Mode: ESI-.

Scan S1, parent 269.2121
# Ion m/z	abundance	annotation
269.212	100	precursor
225.222	6	C15H29O- (loss of CO2)
225.185	3	C14H25O2- (loss of C2H4O)
264.253	2
Identity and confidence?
Composition C16H29O3-; not identified further. Eluted at 16.0 min. CE 25.

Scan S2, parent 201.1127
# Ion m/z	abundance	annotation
201.113	100	precursor
139.112	24	C9H15O- (loss of CH2O3)
183.102	17	C10H15O3- (loss of H2O)
157.086	12	C8H13O3- (loss of C2H4O)
158.892	11
183.065	5
139.076	4	C8H11O2- (loss of C2H6O2)
83.049	4
164.836	4
What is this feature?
Composition C10H17O4-; not identified further. Likely class: Fatty Acyls. Eluted at 16.1 min. CE 25.

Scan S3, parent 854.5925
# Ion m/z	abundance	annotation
303.232	100	C20H31O2-
794.573	60
283.265	28	C18H35O2-
301.210	12
301.242	11	C20H31NO-•
422.506	9
694.243	9
284.016	9
80.056	8
110.941	8
Identity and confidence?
Fragments are those of a phosphatidylcholine. Mass fits PC 18:0_20:4, C46H84NO8P, as [M+HCOO]-. Eluted at 16.1 min. CE 25.

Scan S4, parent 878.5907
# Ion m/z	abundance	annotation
327.233	100	C22H31O2-
283.264	64	C18H35O2-
818.573	56
672.053	22
144.893	20
168.971	20
198.893	19
343.701	19
Which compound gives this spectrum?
phosphatidylcholine; PC 18:0_22:6; C48H84NO8P; [M+HCOO]-. Eluted at 16.1 min. CE 25.

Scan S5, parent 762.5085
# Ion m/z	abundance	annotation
327.232	100	C22H31O2-
255.233	81	C16H31O2-
762.509	49	precursor
283.244	36
452.278	14	C21H43NO7P-
229.196	11	C17H25-
252.816	7
622.870	7
90.874	7
190.047	7
197.247	6
Best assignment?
Lipid PE 38:6 (C43H74NO8P, [M-H]-); chains and positions are not fixed. Eluted at 16.1 min. CE 25.

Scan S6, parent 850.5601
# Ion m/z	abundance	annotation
790.541	100	C45H77NO8P- (loss of C2H4O2)
327.233	99	C22H31O2-
255.232	79	C16H31O2-
301.212	43
283.243	35	C21H31-
301.254	15	C21H33O-
480.309	13	C23H47NO7P-
443.754	11
Best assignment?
phosphatidylcholine; PC 16:0_22:6; C46H80NO8P; [M+HCOO]-. Eluted at 16.1 min. CE 25.

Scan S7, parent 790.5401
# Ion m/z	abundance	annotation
327.233	100	C22H31O2-
790.539	55	precursor
283.264	47	C18H35O2-
283.237	16
480.313	14	C30H42NO4-
301.225	14
255.233	13	C16H31O2-
110.941	8
Annotation?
Ion C45H77NO8P-, likely [M-H]- of C45H78NO8P; structure open. Eluted at 16.2 min. CE 25.

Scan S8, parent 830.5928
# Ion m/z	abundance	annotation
279.233	100	C18H31O2-
770.571	82	C43H81NO8P- (loss of C2H4O2)
283.266	30
301.205	19	C19H27NO2-•
301.244	14
281.250	9
762.516	8
189.927	7
510.737	6
277.089	6
Best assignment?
Ion C45H85NO10P-, likely [M+HCOO]- of C44H84NO8P; structure open. Likely class: Glycerophospholipids. Eluted at 16.2 min. CE 25.

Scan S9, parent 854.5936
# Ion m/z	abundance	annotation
303.234	100
794.571	49	C45H81NO8P- (loss of C2H4O2)
283.265	39	C18H35O2-
231.101	12	C14H15O3-
837.342	10
247.998	10
619.714	10
339.057	9
What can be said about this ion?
[M+HCOO]- of PC 18:0_20:4, C46H84NO8P (rule-based lipid annotation). Eluted at 16.2 min. CE 25.

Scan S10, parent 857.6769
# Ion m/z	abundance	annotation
797.654	100	C46H90N2O6P- (loss of C2H4O2)
168.042	6	C4H11NO4P-
284.017	5
412.303	5
449.011	5
339.192	4	C17H27N2O5-
222.896	4
218.872	4
What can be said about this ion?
Fragments are those of a sphingomyelin. Mass fits SM 42:2;O2, C47H93N2O6P, as [M+HCOO]-. Eluted at 16.2 min. CE 25.

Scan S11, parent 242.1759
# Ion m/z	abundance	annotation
242.176	100	precursor
225.149	15	C13H21O3- (loss of NH3)
181.160	7	C12H21O- (loss of CH3NO2)
168.050	6
What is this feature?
Ion C13H24NO3-, likely [M-H]- of C13H25NO3; structure open. Likely class: Fatty Acyls. Eluted at 16.2 min. CE 25.

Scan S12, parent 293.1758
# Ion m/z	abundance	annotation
236.105	100	C13H16O4-•
221.154	72	C14H21O2- (loss of C3H4O2)
293.176	50	precursor
193.159	29	C13H21O-
249.185	17	C16H25O2- (loss of CO2)
220.147	16	C14H20O2-•
236.133	3
What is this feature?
Composition C17H25O4-; not identified further. Eluted at 16.2 min. CE 25.

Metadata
Source: Mus musculus
Mass spectrometer: Thermo Q Exactive Plus Orbitrap
Study design: Hepatic lipidomics in mice tests how overexpressed LBP (LBP knock-in) changes liver lipid composition on normal or 16-week high-fat diet. A second set compares wild-type mice after 24 h fasting with and without 3 h N-acetylcysteine treatment.
Sample metadata: treatment: 24 h fasting, no NAC; material: liver; method: negative mode, reversed phase C18; genotype: wild type; chromatography: Reversed phase; ACQUITY UPLC CSH C18 (100 x 2.1mm,1.7um)
Title: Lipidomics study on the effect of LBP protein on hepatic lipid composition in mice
